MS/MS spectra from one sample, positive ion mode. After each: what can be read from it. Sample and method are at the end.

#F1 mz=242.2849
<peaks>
55.0551|2 <C4H7+>
57.0708|14 <C4H9+>
71.0865|12 <C5H11+>
81.0706|2
84.0449|3
85.1017|6 <C6H13+>
86.0971|7 <C5H12N+>
109.1018|2
115.0872|2
144.8598|2
197.1292|11
225.1240|8
225.1589|3
242.2848|100 <precursor>
</peaks>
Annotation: The ion is C16H36N+. Likely class: Organonitrogen compounds. RT = 21.8 min

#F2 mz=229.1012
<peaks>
70.0660|13 <C4H8N+>
125.0714|7 <C6H9N2O+>
130.9823|3
153.1028|3
172.9929|11
181.0977|100 <C9H13N2O2+>
187.0083|3
229.1008|6 <precursor>
</peaks>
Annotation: Likely formula C10H16N2O2S ([M+H]+, ion C10H17N2O2S+). RT = 21.9 min.
Candidates for C10H16N2O2S [M+H]+, with the chance of each: cyclo(methionylpropyl), CSCCC1NC(=O)C2CCCN2C1=O (0.35); other (0.65)

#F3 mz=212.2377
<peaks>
55.0552|15 <C4H7+>
57.0708|11 <C4H9+>
69.0707|36 <C5H9+>
70.0659|77 <C4H8N+>
71.0693|34
83.0862|28 <C6H11+>
86.0971|28 <C5H12N+>
87.1005|23
97.1018|14 <C7H13+>
98.0608|10
184.1533|35
195.0771|10
195.1135|13
212.2377|100 <precursor>
</peaks>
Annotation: Likely formula C14H29N ([M+H]+, ion C14H30N+). RT = 21.9 min.
Candidates for C14H29N [M+H]+, with the chance of each: tetradec-7-en-1-amine, CCCCCCC=CCCCCCCN (0.12); other (0.88)

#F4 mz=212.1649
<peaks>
55.0551|9 <C4H7+>
57.0708|7 <C4H9+>
69.0707|21 <C5H9+>
70.0660|40 <C4H8N+>
71.0693|17
83.0862|15 <C6H11+>
86.0971|19 <C5H12N+>
87.1005|16
97.1019|10 <C7H13+>
139.1314|7
184.1532|23
195.0771|11
195.1135|8
212.1646|100 <precursor>
</peaks>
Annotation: The ion is C12H22NO2+. RT = 21.9 min

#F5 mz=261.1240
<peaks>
70.0660|77 <C4H8N+ pyrrolinium (proline/pyrrolidine immonium)>
98.0607|17 <C5H8NO+>
107.0497|26 <C7H7O+ hydroxybenzyl>
113.0714|3 <C5H9N2O+>
119.0498|2 <C8H7O+>
120.0813|4
136.0761|90 <C8H10NO+ tyrosine immonium>
147.0444|5 <C9H7O2+>
154.0740|7
155.0818|18 <C7H11N2O2+ (piece *C1N=C(O)C2CCCN2C1=O)>
188.1073|3 <C12H14NO+>
215.1183|3
233.1290|9 <C13H17N2O2+>
261.1239|100 <precursor>
</peaks>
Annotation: [M+H]+ of cyclo(tyrosyl-prolyl) (C14H16N2O3); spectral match. O=C1C(Cc2ccc(O)cc2)N=C(O)C2CCCN12 No standard was run, so an isomer is possible. Belongs to Carboxylic acids and derivatives. RT = 22.0 min

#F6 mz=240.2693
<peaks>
55.0551|13 <C4H7+>
57.9150|5
69.0708|46 <C5H9+>
72.0451|6
80.0713|6
83.0863|33 <C6H11+>
97.1017|10 <C7H13+>
117.0709|6
162.1282|5
180.9864|6
193.7680|8
195.1129|13
222.0855|6
240.2691|100 <precursor>
</peaks>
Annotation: The ion is C16H34N+. RT = 22.0 min

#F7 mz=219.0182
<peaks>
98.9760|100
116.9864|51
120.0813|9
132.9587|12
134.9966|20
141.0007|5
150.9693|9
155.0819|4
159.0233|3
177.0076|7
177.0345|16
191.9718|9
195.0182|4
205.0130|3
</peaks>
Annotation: Unassigned. RT = 22.0 min

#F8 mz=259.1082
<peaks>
70.0659|6 <C4H8N+>
100.0762|4 <C5H10NO+>
107.0497|69 <C7H7O+>
120.0812|6 <C8H10N+>
125.0715|58 <C6H9N2O+>
136.0763|5 <C8H10NO+>
146.0605|4 <C9H8NO+>
151.0505|5 <C7H7N2O2+>
152.0583|50 <C7H8N2O2+•>
153.0663|100 <C7H9N2O2+>
203.1183|14 <C12H15N2O+>
231.1132|29 <C13H15N2O2+>
241.0973|5 <C14H13N2O2+>
259.1084|92 <precursor>
</peaks>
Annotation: Likely formula C14H14N2O3 ([M+H]+, ion C14H15N2O3+). Likely class: Carboxylic acids and derivatives. RT = 22.1 min.
Candidates for C14H14N2O3 [M+H]+, with the chance of each: O=C1NC(Cc2ccc(O)cc2)C(=O)N2CCC=C12 (0.57); other (0.43)

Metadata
Organism or sample type: Pseudomonas donghuensis
Mass spectrometer: Q Exactive
Preparation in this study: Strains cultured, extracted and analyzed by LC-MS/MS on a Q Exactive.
Strain: HYS
Project: Tiny Earth JGI strains Batch 1
MassIVE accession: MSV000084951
